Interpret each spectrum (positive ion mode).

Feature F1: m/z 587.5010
587.5000, 100.0% = precursor
585.4375, 1.3%
411.3091, 1.2%
305.2426, 7.8% = C18H34NaO2+
What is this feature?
Ion formula C36H68NaO4+; adduct and structure open. It comes off at 581 s.

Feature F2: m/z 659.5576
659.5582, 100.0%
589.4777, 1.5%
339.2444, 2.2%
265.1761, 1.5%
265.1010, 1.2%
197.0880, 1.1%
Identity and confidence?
Unknown. It comes off at 554 s.

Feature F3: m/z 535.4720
518.4630, 28.9%
517.4623, 89.7%
500.4547, 35.5%
499.4499, 82.2%
481.4424, 10.9%
293.2441, 13.3%
278.2561, 15.3%
277.2517, 100.0% = C19H33O+
275.2372, 25.5%
259.2412, 41.7% = C19H31+
241.2165, 8.7%
223.2043, 36.5% = C15H27O+
205.1942, 40.5% = C15H25+
191.1771, 9.0%
189.1621, 14.7% = C14H21+
187.1473, 8.1% = C14H19+
181.1567, 8.2% = C12H21O+
177.1620, 19.3% = C13H21+
175.1472, 23.4% = C13H19+
173.1314, 9.6% = C13H17+
167.1415, 12.1% = C11H19O+
163.1465, 32.1%
161.1318, 25.5% = C12H17+
153.1264, 13.8% = C10H17O+
151.1470, 19.3% = C11H19+
149.1308, 39.5%
147.1138, 21.7%
145.0997, 11.5% = C11H13+
What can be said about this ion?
*OCCCCCCCCCCCCCCC(=O)O with * = one 19:2 acyl chain, C34H62O4, [M+H]+ (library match). It comes off at 437 s.

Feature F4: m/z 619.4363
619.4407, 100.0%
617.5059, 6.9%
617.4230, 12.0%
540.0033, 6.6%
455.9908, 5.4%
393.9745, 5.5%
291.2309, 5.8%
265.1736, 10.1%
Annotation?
No confident match or formula. It comes off at 497 s.

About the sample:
Instrument: maXis
Material: synthetic acyl ester mixture with fatty acid C19:2
Method: LC-MS/MS, maXis Q-ToF, positive mode
Run type: standard
Data set: Synthetic mixtures of acyl esters
MassIVE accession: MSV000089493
